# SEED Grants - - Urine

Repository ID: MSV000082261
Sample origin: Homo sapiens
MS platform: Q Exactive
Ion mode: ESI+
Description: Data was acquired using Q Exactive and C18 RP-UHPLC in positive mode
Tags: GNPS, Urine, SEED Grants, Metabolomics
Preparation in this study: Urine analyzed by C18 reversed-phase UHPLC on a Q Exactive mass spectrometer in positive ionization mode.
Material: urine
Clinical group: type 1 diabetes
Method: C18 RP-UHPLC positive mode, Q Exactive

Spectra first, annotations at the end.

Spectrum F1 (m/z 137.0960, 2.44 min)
- 55.0183 [189] <C3H3O+ (C6H10 lost)>
- 55.0548 [60] <C4H7+ (C5H6O lost)>
- 55.9349 [44]
- 65.0058 [55]
- 67.0545 [442] <C5H7+ (C4H6O lost)>
- 69.0338 [31]
- 73.0287 [128]
- 79.0545 [276] <C6H7+ (C3H6O lost)>
- 81.0336 [104] <C5H5O+ (C4H8 lost)>
- 81.0700 [703] <C6H9+ (C3H4O lost)>
- 82.0653 [123]
- 83.0493 [214] <C5H7O+ (C4H6 lost)>
- 91.0542 [1000] <C7H7+ (C2H6O lost)>
- 92.0572 [76]
- 93.0699 [436] <C7H9+ (C2H4O lost)>
- 94.0413 [151] <C6H6O+•>
- 94.0651 [61]
- 94.0730 [38]
- 95.0491 [293] <C6H7O+ (C3H6 lost)>
- 95.0602 [110]
- 95.0854 [274] <C7H11+ (C2H2O lost)>
- 96.0445 [100]
- 107.0854 [41] <C8H11+ (CH2O lost)>
- 109.0648 [546] <C7H9O+ (C2H4 lost)>
- 109.1011 [232] <C8H13+ (CO lost)>
- 110.0601 [474]
- 118.0654 [92]
- 119.0158 [40]
- 119.0493 [116]
- 119.0852 [248] <C9H11+ (H2O lost)>
- 120.0444 [98]
- 121.0286 [34]
- 121.0650 [36]
- 122.0363 [307]
- 128.9507 [51]
- 137.0960 [650] <C9H13O+ (precursor)>
Spectrum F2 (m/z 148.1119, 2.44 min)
- 55.0183 [61]
- 55.0548 [22] <C4H7+ (C6H7N lost)>
- 61.0401 [26]
- 67.0546 [20] <C5H7+ (C5H7N lost)>
- 69.0337 [49]
- 71.0495 [22]
- 79.0544 [153] <C6H7+ (C4H7N lost)>
- 83.0494 [47]
- 84.0444 [71]
- 85.0282 [21]
- 85.0648 [21]
- 86.0600 [54]
- 87.0633 [55]
- 88.0393 [26]
- 88.9523 [22]
- 91.0542 [147] <C7H7+ (C3H7N lost)>
- 93.0699 [330] <C7H9+ (C3H5N lost)>
- 94.0654 [20] <C6H8N+ (C4H6 lost)>
- 95.0488 [28]
- 103.0389 [67]
- 103.0541 [22] <C8H7+ (C2H7N lost)>
- 105.0334 [274]
- 105.0698 [132] <C8H9+ (C2H5N lost)>
- 107.0858 [156] <C8H11+ (C2H3N lost)>
- 108.0443 [83]
- 119.0490 [67]
- 119.0855 [58] <C9H11+ (CH3N lost)>
- 120.0808 [95] <C8H10N+ (C2H4 lost)>
- 121.0646 [97]
- 121.0758 [22]
- 121.1010 [144] <C9H13+ (HCN lost)>
- 126.0547 [112]
- 130.0861 [46]
- 131.0492 [26]
- 131.0853 [161] <C10H11+ (NH3 lost)>
- 148.1119 [1000] <C10H14N+ (precursor)>
Spectrum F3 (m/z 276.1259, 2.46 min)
- 79.0543 [48] <C6H7+>
- 91.0541 [88] <C7H7+>
- 93.0698 [261] <C7H9+>
- 107.0490 [84] <C7H7O+>
- 107.0854 [68] <C8H11+>
- 117.0698 [171] <C9H9+>
- 119.0855 [24]
- 121.0647 [283] <C8H9O+>
- 135.0803 [861] <C9H11O+>
- 136.0837 [34]
- 137.0598 [29]
- 145.0647 [60] <C10H9O+>
- 153.0909 [178] <C9H13O2+>
- 163.0753 [1000] <C10H11O2+>
- 164.0788 [47]
- 171.0472 [28]
- 181.0858 [872] <C10H13O3+ (C2H9NOS lost)>
- 182.0892 [40]
- 199.0963 [490] <C10H15O4+ (C2H7NS lost)>
- 200.0994 [22]
- 213.0578 [41] <C10H13O3S+ (C2H9NO lost)>
- 241.0886 [34]
- 259.0994 [456] <C12H19O4S+ (NH3 lost)>
- 260.1028 [35]
- 276.1259 [91] <C12H22NO4S+ (precursor)>
Spectrum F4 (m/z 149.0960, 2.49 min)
- 55.0183 [132] <C3H3O+ (C7H10 lost)>
- 55.0547 [17]
- 57.0339 [20]
- 61.0400 [17]
- 67.0545 [35] <C5H7+ (C5H6O lost)>
- 69.0337 [22]
- 79.0544 [330] <C6H7+ (C4H6O lost)>
- 83.0492 [14]
- 86.0601 [250]
- 90.0375 [14]
- 91.0542 [116] <C7H7+ (C3H6O lost)>
- 93.0699 [581] <C7H9+ (C3H4O lost)>
- 94.0730 [26]
- 95.0491 [36] <C6H7O+ (C4H6 lost)>
- 105.0334 [99] <C7H5O+ (C3H8 lost)>
- 105.0699 [206] <C8H9+ (C2H4O lost)>
- 107.0490 [25] <C7H7O+ (C3H6 lost)>
- 107.0854 [419] <C8H11+ (C2H2O lost)>
- 108.0443 [21]
- 108.0889 [19]
- 109.0644 [15]
- 121.0647 [78] <C8H9O+ (C2H4 lost)>
- 121.1011 [242] <C9H13+ (CO lost)>
- 126.0551 [34]
- 131.0854 [165] <C10H11+ (H2O lost)>
- 149.0961 [1000] <C10H13O+ (precursor)>
Spectrum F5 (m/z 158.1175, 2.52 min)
- 55.0547 [83] <C4H7+>
- 55.9349 [24]
- 56.9653 [68]
- 61.0401 [30]
- 68.0498 [121] <C4H6N+ (C4H10O2 lost)>
- 69.0701 [124] <C5H9+ (C3H7NO2 lost)>
- 70.0654 [122] <C4H8N+ (C4H8O2 lost)>
- 71.0495 [33]
- 83.0492 [218] <C5H7O+ (C3H9NO lost)>
- 84.0445 [24]
- 84.0811 [29]
- 86.0965 [1000] <C5H12N+ (C3H4O2 lost)>
- 93.0699 [33]
- 95.0493 [29]
- 95.0857 [29]
- 97.0075 [22]
- 97.0648 [64] <C6H9O+ (C2H7NO lost)>
- 97.1012 [25]
- 98.0601 [196] <C5H8NO+ (C3H8O lost)>
- 98.9865 [99]
- 102.0549 [27]
- 111.0804 [24]
- 112.0757 [153] <C6H10NO+ (C2H6O lost)>
- 112.1121 [70] <C7H14N+ (CH2O2 lost)>
- 113.0596 [26]
- 114.0662 [349]
- 115.0695 [41]
- 116.0705 [129] <C5H10NO2+ (C3H6 lost)>
- 116.9970 [162]
- 125.0027 [51]
- 128.9507 [28]
- 135.0076 [260]
- 140.0705 [76]
- 146.9613 [27]
- 153.0181 [31]
- 158.1175 [197] <C8H16NO2+ (precursor)>
Spectrum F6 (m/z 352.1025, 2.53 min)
- 72.0810 [33]
- 85.0285 [39]
- 97.0283 [23]
- 99.0803 [26]
- 120.0805 [35]
- 130.0650 [1000] <C9H8N+>
- 131.0685 [44]
- 141.0181 [58] <C6H5O4+>
- 144.0806 [45] <C10H10N+>
- 159.1127 [165]
- 170.0601 [26]
- 172.0755 [158] <C11H10NO+>
- 175.0585 [20]
- 176.0705 [723] <C10H10NO2+>
- 177.0742 [36]
- 187.1077 [32]
- 218.0813 [61] <C12H12NO3+>
- 288.0864 [37]
- 316.0812 [37]
Spectrum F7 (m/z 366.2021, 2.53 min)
- 60.0448 [76] <C2H6NO+>
- 86.0965 [1000] <C5H12N+>
- 87.0998 [26]
- 95.0855 [31]
- 100.0756 [42] <C5H10NO+>
- 109.1010 [28]
- 120.0807 [261] <C8H10N+>
- 125.1072 [51] <C7H13N2+>
- 128.1068 [31]
- 153.1272 [24]
- 155.1064 [29]
- 155.1179 [50] <C8H15N2O+>
- 166.0862 [445] <C9H12NO2+>
- 167.0900 [21]
- 173.1285 [322] <C8H17N2O2+>
- 190.0860 [81] <C11H12NO2+>
- 201.1232 [325] <C9H17N2O3+>
- 207.1127 [91] <C11H15N2O2+>
- 235.1087 [27]
- 253.1179 [328] <C12H17N2O4+>
- 254.1216 [24]
Spectrum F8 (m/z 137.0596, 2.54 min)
- 53.0391 [24]
- 55.0182 [136] <C3H3O+ (C5H6O lost)>
- 55.0548 [33]
- 55.9349 [25]
- 57.0340 [21]
- 57.0703 [25]
- 67.0546 [305] <C5H7+ (C3H2O2 lost)>
- 73.0286 [33]
- 79.0543 [413] <C6H7+ (C2H2O2 lost)>
- 81.0337 [102] <C5H5O+ (C3H4O lost)>
- 81.0700 [1000] <C6H9+ (C2O2 lost)>
- 82.0652 [82]
- 82.0731 [26]
- 83.0492 [105] <C5H7O+ (C3H2O lost)>
- 91.0542 [576] <C7H7+ (CH2O2 lost)>
- 92.0575 [56]
- 93.0699 [141] <C7H9+ (CO2 lost)>
- 94.0415 [29]
- 94.0653 [57]
- 95.0491 [256] <C6H7O+ (C2H2O lost)>
- 95.0854 [396]
- 96.0443 [59]
- 96.0810 [21]
- 108.0884 [56]
- 109.0648 [391] <C7H9O+ (CO lost)>
- 109.0762 [82]
- 109.1011 [115]
- 110.0600 [268]
- 110.0963 [25]
- 118.0654 [23]
- 119.0491 [77] <C8H7O+ (H2O lost)>
- 119.0857 [60]
- 120.0444 [77]
- 122.0363 [62]
- 137.0598 [967] <C8H9O2+ (precursor)>
Spectrum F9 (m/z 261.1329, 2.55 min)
- 60.0812 [100]
- 67.0545 [68] <C5H7+>
- 69.0701 [245] <C5H9+>
- 79.0543 [100] <C6H7+>
- 81.0336 [112] <C5H5O+>
- 85.0284 [653] <C4H5O2+>
- 91.0541 [112] <C7H7+>
- 97.0647 [127] <C6H9O+>
- 105.0698 [69] <C8H9+>
- 107.0490 [81] <C7H7O+>
- 109.0283 [232] <C6H5O2+>
- 111.0440 [60] <C6H7O2+>
- 117.0698 [86] <C9H9+>
- 119.0854 [397] <C9H11+>
- 121.1011 [71] <C9H13+>
- 125.0596 [782] <C7H9O2+>
- 129.0546 [59] <C6H9O3+>
- 133.1010 [206] <C10H13+>
- 137.0960 [192] <C9H13O+>
- 143.0702 [396] <C7H11O3+>
- 143.0853 [87] <C11H11+>
- 147.0803 [223] <C10H11O+>
- 160.0757 [133]
- 161.0959 [642] <C11H13O+>
- 163.1116 [60] <C11H15O+ (CH6O5 lost)>
- 165.0909 [372] <C10H13O2+ (C2H8O4 lost)>
- 171.0802 [70] <C12H11O+ (H10O5 lost)>
- 179.1065 [318] <C11H15O2+ (CH6O4 lost)>
- 183.1015 [288] <C10H15O3+ (C2H6O3 lost)>
- 189.0908 [500] <C12H13O2+ (H8O4 lost)>
- 201.1119 [129] <C10H17O4+ (C2H4O2 lost)>
- 202.0861 [157]
- 207.1014 [522] <C12H15O3+ (3 H2O lost)>
- 225.1121 [1000] <C12H17O4+ (2 H2O lost)>
- 226.1158 [67]
- 243.1225 [396] <C12H19O5+ (H2O lost)>
Spectrum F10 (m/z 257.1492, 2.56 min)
- 55.0547 [97] <C4H7+>
- 83.0605 [101] <C4H7N2+>
- 83.0856 [192] <C6H11+>
- 84.0444 [276] <C4H6NO+>
- 98.0600 [23]
- 101.0709 [122] <C4H9N2O+>
- 102.0913 [30]
- 111.0804 [383] <C7H11O+>
- 123.1168 [23]
- 128.1069 [144] <C7H14NO+>
- 129.0657 [307] <C5H9N2O2+>
- 130.0498 [1000] <C5H8NO3+>
- 131.0531 [23]
- 147.0763 [381] <C5H11N2O3+>
- 193.1383 [22]
- 194.1171 [23]
- 211.1444 [26]
- 212.1281 [26]
- 240.1232 [78] <C12H18NO4+ (NH3 lost)>
- 257.1503 [132] <C12H21N2O4+ (precursor)>
Spectrum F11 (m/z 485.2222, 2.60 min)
- 55.0547 [41] <C4H7+>
- 57.0340 [21]
- 61.0287 [36]
- 69.0338 [60] <C4H5O+>
- 69.0701 [807] <C5H9+>
- 70.0735 [24]
- 73.0285 [33]
- 81.0336 [24]
- 85.0284 [1000] <C4H5O2+>
- 91.0389 [69] <C3H7O3+>
- 95.0126 [41] <C5H3O2+>
- 97.0283 [267] <C5H5O2+>
- 99.0438 [43] <C5H7O2+>
- 103.0388 [43] <C4H7O3+>
- 109.0284 [71] <C6H5O2+>
- 111.1167 [555] <C8H15+>
- 112.1201 [21]
- 113.0232 [23]
- 127.0388 [402] <C6H7O3+>
- 129.1272 [365] <C8H17O+>
- 131.0339 [22]
- 141.0181 [723] <C6H5O4+>
- 142.0217 [22]
- 145.0495 [619] <C6H9O4+>
- 147.1376 [27]
- 159.0287 [119] <C6H7O5+>
- 163.0598 [115] <C6H11O5+>
- 177.0394 [28]
- 447.3464 [50]
Spectrum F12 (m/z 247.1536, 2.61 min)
- 55.0547 [158] <C4H7+>
- 61.0400 [118]
- 67.0545 [234] <C5H7+>
- 69.0701 [188] <C5H9+>
- 71.0494 [365] <C4H7O+>
- 79.0543 [125] <C6H7+>
- 81.0699 [243] <C6H9+>
- 83.0856 [534] <C6H11+>
- 85.0648 [250] <C5H9O+>
- 86.0965 [149]
- 91.0542 [362] <C7H7+>
- 93.0698 [255] <C7H9+>
- 95.0855 [137] <C7H11+>
- 97.0646 [142] <C6H9O+>
- 105.0698 [209] <C8H9+>
- 107.0854 [150] <C8H11+>
- 109.1012 [128] <C8H13+>
- 111.0441 [151] <C6H7O2+>
- 111.0804 [230] <C7H11O+>
- 119.0856 [140] <C9H11+>
- 123.1169 [105] <C9H15+>
- 129.0547 [219] <C6H9O3+>
- 133.1010 [910] <C10H13+>
- 137.0598 [104]
- 147.1167 [428] <C11H15+>
- 151.1117 [464] <C10H15O+ (C2H8O4 lost)>
- 155.0702 [273]
- 157.1012 [107] <C12H13+ (H10O5 lost)>
- 163.0025 [122]
- 165.1273 [127] <C11H17O+ (CH6O4 lost)>
- 169.1222 [1000] <C10H17O2+ (C2H6O3 lost)>
- 175.1116 [322] <C12H15O+ (H8O4 lost)>
- 182.1172 [123]
- 193.1222 [405] <C12H17O2+ (3 H2O lost)>
- 211.1328 [630] <C12H19O3+ (2 H2O lost)>
- 229.1433 [489] <C12H21O4+ (H2O lost)>
Spectrum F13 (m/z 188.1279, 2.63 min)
- 71.0857 [141] <C5H11+>
- 72.0446 [42] <C3H6NO+>
- 88.1121 [53] <C5H14N+>
- 100.0392 [669] <C4H6NO2+ (C5H12O lost)>
- 101.0232 [30]
- 170.1174 [1000] <C9H16NO2+ (H2O lost)>
- 171.1209 [45]
- 188.1281 [38] <C9H18NO3+ (precursor)>
Spectrum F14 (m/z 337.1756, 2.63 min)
- 57.0339 [28]
- 60.0812 [181] <C3H10N+>
- 69.0702 [38] <C5H9+>
- 85.0284 [876] <C4H5O2+>
- 94.0651 [471] <C6H8N+>
- 97.0650 [39] <C6H9O+>
- 101.0233 [30]
- 122.0540 [23]
- 130.0649 [71] <C9H8N+>
- 130.0863 [25]
- 133.0413 [66]
- 135.0444 [118] <C8H7O2+>
- 144.1019 [101] <C7H14NO2+>
- 146.0599 [26]
- 148.0756 [766] <C9H10NO+>
- 149.0793 [28]
- 162.1127 [21]
- 174.0553 [44] <C10H8NO2+>
- 176.0705 [625] <C10H10NO2+>
- 177.0755 [24]
- 185.0444 [107] <C8H9O5+>
- 194.0812 [124] <C10H12NO3+>
- 278.1018 [177] <C14H16NO5+ (C3H9N lost)>
- 337.1754 [1000] <C17H25N2O5+ (precursor)>
Spectrum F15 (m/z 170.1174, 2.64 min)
- 55.0547 [48] <C4H7+>
- 57.0339 [42] <C3H5O+>
- 61.0401 [69]
- 67.0546 [65] <C5H7+>
- 69.0701 [44] <C5H9+>
- 70.0653 [47] <C4H8N+>
- 71.0495 [42] <C4H7O+ (C5H9NO lost)>
- 71.0858 [236] <C5H11+ (C4H5NO2 lost)>
- 72.0446 [160] <C3H6NO+ (C6H10O lost)>
- 79.0542 [52] <C6H7+ (C3H9NO2 lost)>
- 81.0700 [145] <C6H9+ (C3H7NO2 lost)>
- 89.0709 [61]
- 93.0698 [222] <C7H9+ (C2H7NO2 lost)>
- 95.0127 [221]
- 95.0490 [46] <C6H7O+ (C3H9NO lost)>
- 95.0854 [222] <C7H11+ (C2H5NO2 lost)>
- 98.0599 [44] <C5H8NO+ (C4H8O lost)>
- 100.0392 [1000] <C4H6NO2+ (C5H10 lost)>
- 100.0756 [125] <C5H10NO+ (C4H6O lost)>
- 107.0854 [154] <C8H11+ (CH5NO2 lost)>
- 109.0646 [59] <C7H9O+ (C2H7NO lost)>
- 109.1011 [133] <C8H13+ (CH3NO2 lost)>
- 110.0597 [44] <C6H8NO+ (C3H8O lost)>
- 111.0803 [62] <C7H11O+ (C2H5NO lost)>
- 123.0802 [55] <C8H11O+ (CH5NO lost)>
- 123.1167 [109]
- 124.0392 [97]
- 124.0757 [57] <C7H10NO+ (C2H6O lost)>
- 124.0865 [64]
- 125.0960 [40]
- 128.0697 [43] <C6H10NO2+ (C3H6 lost)>
- 133.1009 [68]
- 151.1118 [339]
- 152.0704 [72]
- 152.1161 [66]
- 170.1170 [466] <C9H16NO2+ (precursor)>
Spectrum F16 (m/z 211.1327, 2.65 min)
- 67.0545 [36] <C5H7+>
- 69.0701 [125] <C5H9+ (piece *CC=CCC)>
- 70.0654 [423]
- 79.0544 [32] <C6H7+>
- 81.0700 [77] <C6H9+>
- 83.0492 [41] <C5H7O+>
- 85.0649 [40] <C5H9O+>
- 86.0601 [242]
- 91.0541 [104] <C7H7+>
- 93.0699 [118] <C7H9+>
- 95.0491 [60] <C6H7O+>
- 95.0855 [33] <C7H11+>
- 98.0599 [101]
- 105.0699 [127] <C8H9+>
- 107.0855 [66] <C8H11+>
- 109.0647 [102] <C7H9O+>
- 109.1012 [46] <C8H13+>
- 111.0440 [27]
- 114.0549 [123]
- 119.0854 [80] <C9H11+ (C3H8O3 lost)>
- 123.1167 [32] <C9H15+ (C3H4O3 lost)>
- 131.0854 [82] <C10H11+ (C2H8O3 lost)>
- 133.1011 [1000] <C10H13+ (C2H6O3 lost)>
- 134.1045 [48]
- 135.0440 [43]
- 137.0596 [97] <C8H9O2+ (C4H10O lost)>
- 147.1167 [249] <C11H15+ (CH2O2 + H2O lost)>
- 151.0758 [42] <C9H11O2+ (C3H8O lost)>
- 151.1117 [691] <C10H15O+ (piece *C1CCC(=O)C1CC=CCC)>
- 152.1152 [29]
- 155.0702 [203] <C8H11O3+ (piece *CC1C(=O)CCC1CC(=O)O)>
- 165.1274 [63] <C11H17O+ (CH2O2 lost)>
- 168.9460 [61]
- 175.1115 [119] <C12H15O+ (2 H2O lost)>
- 193.1221 [267] <C12H17O2+ (H2O lost)>
- 211.1315 [283] <C12H19O3+ (precursor)>
Spectrum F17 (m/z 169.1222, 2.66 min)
- 57.0339 [77] <C3H5O+>
- 61.0400 [35]
- 67.0544 [78] <C5H7+>
- 69.0701 [38]
- 70.0653 [57]
- 71.0493 [71] <C4H7O+ (C6H10O lost)>
- 75.0441 [34]
- 79.0542 [37]
- 81.0700 [265] <C6H9+ (C4H8O2 lost)>
- 91.0541 [51] <C7H7+ (C3H10O2 lost)>
- 93.0698 [415] <C7H9+ (C3H8O2 lost)>
- 94.0730 [31]
- 95.0127 [149]
- 95.0491 [71] <C6H7O+ (C4H10O lost)>
- 95.0855 [404] <C7H11+ (C3H6O2 lost)>
- 97.1011 [41] <C7H13+ (C3H4O2 lost)>
- 98.0602 [41]
- 100.0392 [80]
- 100.0756 [56]
- 105.0699 [58] <C8H9+ (C2H8O2 lost)>
- 107.0855 [135] <C8H11+ (C2H6O2 lost)>
- 109.0647 [76] <C7H9O+ (C3H8O lost)>
- 109.1011 [231] <C8H13+ (C2H4O2 lost)>
- 111.0803 [114] <C7H11O+ (C3H6O lost)>
- 114.0661 [40]
- 123.0804 [71] <C8H11O+ (C2H6O lost)>
- 123.1167 [284] <C9H15+ (CH2O2 lost)>
- 124.0392 [57]
- 127.1116 [51] <C8H15O+ (C2H2O lost)>
- 128.0706 [30]
- 133.1011 [173] <C10H13+ (2 H2O lost)>
- 151.0869 [45]
- 151.1117 [1000] <C10H15O+ (H2O lost)>
- 152.0709 [34]
- 152.1154 [45]
- 169.1221 [469] <C10H17O2+ (precursor)>
Spectrum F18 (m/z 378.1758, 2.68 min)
- 57.0339 [35] <C3H5O+>
- 67.0545 [28] <C5H7+>
- 75.0442 [107] <C3H7O2+>
- 79.0542 [26] <C6H7+>
- 81.0699 [70] <C6H9+>
- 85.0285 [49] <C4H5O2+>
- 93.0698 [449] <C7H9+>
- 95.0855 [55] <C7H11+>
- 107.0855 [35] <C8H11+>
- 111.0440 [154] <C6H7O2+>
- 111.0802 [64] <C7H11O+>
- 113.0230 [25]
- 121.1011 [868] <C9H13+>
- 122.1045 [38]
- 123.1168 [58] <C9H15+>
- 125.0596 [58] <C7H9O2+>
- 131.0337 [31]
- 139.1116 [202] <C9H15O+>
- 141.0181 [117] <C6H5O4+>
- 149.0960 [250] <C10H13O+>
- 159.0287 [46] <C6H7O5+>
- 167.1066 [1000] <C10H15O2+>
- 168.1100 [47]
- 185.1172 [46] <C10H17O3+>

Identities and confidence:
F1 (137.0960): Ion formula C9H13O+; adduct and structure open.
F2 (148.1119): Ion formula C10H14N+; adduct and structure open.
F3 (276.1259): C12H22NO4S+; most likely C12H18O4S as [M+NH4]+. No structure assigned.
F4 (149.0960): Ion formula C10H13O+; adduct and structure open.
F5 (158.1175): Ion formula C8H16NO2+; adduct and structure open. Estimated probability 0.99.
F6 (352.1025): C16H18NO8+; most likely C16H17NO8 as [M+H]+. No structure assigned.
Ranked candidates for C16H17NO8 [M+H]+: O=C(O)Cc1cn(C2OC(C(=O)O)C(O)C(O)C2O)c2ccccc12 (in silico) (0.19) | Indolylacetylglucuronide, O=C(Cc1c[nH]c2ccccc12)OC1OC(C(=O)O)C(O)C(O)C1O (0.04) | something else (0.77)
F7 (366.2021): C18H28N3O5+; most likely C18H27N3O5 as [M+H]+. No structure assigned. Class: Polypeptides.
Ranked candidates for C18H27N3O5 [M+H]+: Ile-Ser-Phe, CCC(C)C(N)C(=O)NC(CO)C(=O)NC(Cc1ccccc1)C(=O)O (0.50) | Leu-Ser-Phe, CC(C)CC(N)C(=O)NC(CO)C(=O)NC(Cc1ccccc1)C(=O)O (0.12) | something else (0.38)
F8 (137.0596): Ion formula C8H9O2+; adduct and structure open. May be an in-source fragment. Estimated probability 0.98.
F9 (261.1329): C12H21O6+; most likely C12H20O6 as [M+H]+. No structure assigned. Estimated probability 0.98.
F10 (257.1492): C12H21N2O4+; most likely C12H20N2O4 as [M+H]+. No structure assigned. Estimated probability 0.74.
Ranked candidates for C12H20N2O4 [M+H]+: N(2)-[(2E)-3-methylhex-2-enoyl]-glutamine, CCCC(C)=CC(=O)NC(CCC(N)=O)C(=O)O (0.17) | 5-amino-2-(hept-2-enoylamino)-5-oxopentanoic acid, CCCCC=CC(=O)NC(CCC(N)=O)C(=O)O (in silico) (0.06) | something else (0.77)
F11 (485.2222): C20H37O13+; most likely C20H36O13 as [M+H]+. No structure assigned. Class: Fatty Acyls. Estimated probability 0.97.
F12 (247.1536): Ion C12H23O5+; neutral C12H22O5, RDBE 2; structure open.
F13 (188.1279): C9H18NO3+; most likely C9H17NO3 as [M+H]+. No structure assigned. Class: Fatty Acyls.
Ranked candidates for C9H17NO3 [M+H]+: 4-oxo-4-(pentylamino)butanoic acid, CCCCCNC(=O)CCC(=O)O (0.41) | something else (0.59)
F14 (337.1756): C17H25N2O5+; most likely C17H24N2O5 as [M+H]+. No structure assigned. Estimated probability 0.90.
Ranked candidates for C17H24N2O5 [M+H]+: C[N+](C)(C)CC(CC(=O)[O-])OC(=O)CCC(=O)Nc1ccccc1 (in silico) (0.22) | something else (0.78)
F15 (170.1174): Ion formula C9H16NO2+; adduct and structure open. Estimated probability 0.95.
F16 (211.1327): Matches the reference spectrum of Jasmonic acid. Formula C12H18O3, ion [M+H]+, structure O=C(O)CC1CCC(=O)C1CC=CCC. Compound class: Lipids and lipid-like molecules / Fatty Acyls. Co-elutes with F12, which gives this ion as a fragment: possibly formed in the source.
F17 (169.1222): Ion formula C10H17O2+; adduct and structure open. Estimated probability 1.00. May be an in-source fragment of F12.
F18 (378.1758): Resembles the [M+NH4]+ spectrum of [(2S,3R,4S,5S,6R)-3,4,5-trihydroxy-6-(hydroxymethyl)oxan-2-yl] (2E,6E)-8-hydroxy-2,6-dimethylocta-2,6-dienoate (CC(=CCO)CCC=C(C)C(=O)OC1OC(CO)C(O)C(O)C1O, m/z 364.1966); the precursor differs by +O -H2. That gives C16H24O9 ([M+NH4]+). Suggests CH2 oxidized to a carbonyl. The link is tentative.
